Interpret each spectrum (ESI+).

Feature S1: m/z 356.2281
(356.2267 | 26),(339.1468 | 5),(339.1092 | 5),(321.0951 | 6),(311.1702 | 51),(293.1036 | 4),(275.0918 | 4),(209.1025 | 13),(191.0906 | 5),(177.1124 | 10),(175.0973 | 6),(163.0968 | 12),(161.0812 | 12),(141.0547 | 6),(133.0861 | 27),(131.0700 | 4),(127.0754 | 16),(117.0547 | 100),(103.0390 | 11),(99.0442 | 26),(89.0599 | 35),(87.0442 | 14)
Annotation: Ion C15H34NO8+, likely [M+NH4]+ of C15H30O8; structure open. Confidence 0.93. RT = 230 s.
Fragment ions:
  87.0442 C4H7O2+
  89.0599 C4H9O2+
  99.0442 C5H7O2+
  103.0390 C4H7O3+
  117.0547 C5H9O3+
  127.0754 C7H11O2+
  131.0700 C6H11O3+
  133.0861 C6H13O3+
  141.0547 C7H9O3+
  161.0812 C7H13O4+
  163.0968 C7H15O4+
  175.0973 C8H15O4+
  177.1124 C8H17O4+
  209.1025 C8H17O6+
  311.1702 C13H27O8+ (loss of C2H7N)
  356.2267 precursor

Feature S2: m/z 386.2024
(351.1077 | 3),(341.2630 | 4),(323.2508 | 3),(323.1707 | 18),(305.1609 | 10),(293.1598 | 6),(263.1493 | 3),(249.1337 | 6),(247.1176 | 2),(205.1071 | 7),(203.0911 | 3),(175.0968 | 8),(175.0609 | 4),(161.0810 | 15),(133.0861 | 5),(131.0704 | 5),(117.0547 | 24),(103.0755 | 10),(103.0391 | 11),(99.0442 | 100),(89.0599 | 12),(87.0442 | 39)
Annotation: Ion C15H32NO10+, likely [M+NH4]+ of C15H28O10; structure open. Class: Carboxylic acids and derivatives. Confidence 0.94. RT = 231 s.
Fragment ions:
  87.0442 C4H7O2+
  89.0599 C4H9O2+
  99.0442 C5H7O2+
  103.0391 C4H7O3+
  103.0755 C5H11O2+
  117.0547 C5H9O3+
  131.0704 C6H11O3+
  133.0861 C6H13O3+
  161.0810 C7H13O4+
  175.0609 C7H11O5+
  175.0968 C8H15O4+
  205.1071 C9H17O5+
  249.1337 C11H21O6+
  293.1598 C13H25O7+ (loss of C2H7NO3)
  305.1609 C14H25O7+ (loss of CH7NO3)
  323.1707 C14H27O8+ (loss of CH5NO2)

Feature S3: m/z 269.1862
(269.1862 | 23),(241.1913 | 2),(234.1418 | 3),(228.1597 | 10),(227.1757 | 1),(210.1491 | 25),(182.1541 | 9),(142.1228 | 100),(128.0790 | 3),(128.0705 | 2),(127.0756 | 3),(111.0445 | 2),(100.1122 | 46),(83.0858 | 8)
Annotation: Ion formula probably C14H25N2O3+. Confidence 0.75. RT = 237 s.
Fragment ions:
  83.0858 C6H11+
  100.1122 C6H14N+
  142.1228 C8H16NO+
  182.1541 C11H20NO+ (loss of C3H5NO2)
  210.1491 C12H20NO2+ (loss of C2H5NO)
  228.1597 C12H22NO3+ (loss of C2H3N)
  269.1862 precursor

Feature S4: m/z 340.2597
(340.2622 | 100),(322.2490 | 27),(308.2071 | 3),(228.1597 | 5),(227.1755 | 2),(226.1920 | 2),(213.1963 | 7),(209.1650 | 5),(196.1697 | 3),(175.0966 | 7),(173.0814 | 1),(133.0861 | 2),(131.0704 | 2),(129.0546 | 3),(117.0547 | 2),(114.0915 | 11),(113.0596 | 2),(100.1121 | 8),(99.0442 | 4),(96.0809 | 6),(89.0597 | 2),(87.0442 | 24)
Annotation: Unknown. RT = 243 s

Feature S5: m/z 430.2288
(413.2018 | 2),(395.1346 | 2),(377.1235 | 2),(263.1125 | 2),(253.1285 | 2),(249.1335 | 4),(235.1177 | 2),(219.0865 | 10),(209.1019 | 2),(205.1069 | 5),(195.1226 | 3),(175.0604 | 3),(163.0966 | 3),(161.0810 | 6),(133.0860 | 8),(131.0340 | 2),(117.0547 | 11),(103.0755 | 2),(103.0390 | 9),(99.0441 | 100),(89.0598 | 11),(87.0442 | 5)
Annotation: Ion C17H36NO11+, likely [M+NH4]+ of C17H32O11; structure open. Confidence 0.87. RT = 244 s.
Fragment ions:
  87.0442 C4H7O2+
  89.0598 C4H9O2+
  99.0441 C5H7O2+
  103.0390 C4H7O3+
  117.0547 C5H9O3+
  133.0860 C6H13O3+
  161.0810 C7H13O4+
  205.1069 C9H17O5+
  219.0865 C9H15O6+

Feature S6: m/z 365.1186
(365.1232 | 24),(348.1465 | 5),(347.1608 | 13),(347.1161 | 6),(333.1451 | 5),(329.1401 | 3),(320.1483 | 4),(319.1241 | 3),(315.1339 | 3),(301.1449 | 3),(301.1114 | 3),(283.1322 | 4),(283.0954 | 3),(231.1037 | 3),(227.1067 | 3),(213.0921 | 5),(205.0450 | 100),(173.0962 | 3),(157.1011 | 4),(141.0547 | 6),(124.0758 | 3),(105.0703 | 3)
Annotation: Not annotated. RT = 246 s

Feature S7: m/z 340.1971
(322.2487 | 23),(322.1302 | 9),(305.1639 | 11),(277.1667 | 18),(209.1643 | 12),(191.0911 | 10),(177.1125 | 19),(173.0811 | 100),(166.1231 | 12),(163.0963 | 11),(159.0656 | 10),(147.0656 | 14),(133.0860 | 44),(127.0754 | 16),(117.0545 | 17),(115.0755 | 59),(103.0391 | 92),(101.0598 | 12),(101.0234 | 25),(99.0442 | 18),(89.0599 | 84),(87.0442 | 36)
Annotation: Ion C14H30NO8+, likely [M+NH4]+ of C14H26O8; structure open. Confidence 0.97. RT = 252 s.
Fragment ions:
  87.0442 C4H7O2+
  89.0599 C4H9O2+
  99.0442 C5H7O2+
  101.0234 C4H5O3+
  101.0598 C5H9O2+
  103.0391 C4H7O3+
  115.0755 C6H11O2+
  117.0545 C5H9O3+
  127.0754 C7H11O2+
  133.0860 C6H13O3+
  147.0656 C6H11O4+
  159.0656 C7H11O4+
  163.0963 C7H15O4+
  166.1231 C10H16NO+
  173.0811 C8H13O4+
  177.1125 C8H17O4+
  191.0911 C8H15O5+

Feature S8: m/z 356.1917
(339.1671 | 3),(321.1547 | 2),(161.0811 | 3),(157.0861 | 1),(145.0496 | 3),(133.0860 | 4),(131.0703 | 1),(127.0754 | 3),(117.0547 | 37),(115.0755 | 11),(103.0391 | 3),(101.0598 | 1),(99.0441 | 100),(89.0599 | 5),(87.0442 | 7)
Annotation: Ion C14H30NO9+, likely [M+NH4]+ of C14H26O9; structure open. Confidence 0.92. RT = 258 s.
Structure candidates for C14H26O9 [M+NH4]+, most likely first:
  O=C(O)CCOCCOCCOCCOCCOCCC(=O)O (46%)
  something else (54%)
Fragment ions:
  87.0442 C4H7O2+
  89.0599 C4H9O2+
  99.0441 C5H7O2+
  115.0755 C6H11O2+
  117.0547 C5H9O3+

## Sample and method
Source given for the study: environmental samples
Acquired on: Q Exactive
Study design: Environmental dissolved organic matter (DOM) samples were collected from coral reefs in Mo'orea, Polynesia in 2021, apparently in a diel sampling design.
Material: reef water dissolved organic matter
Setting: coral reef
Data set: Moorea2021 Diel PearlJam Recharge
MassIVE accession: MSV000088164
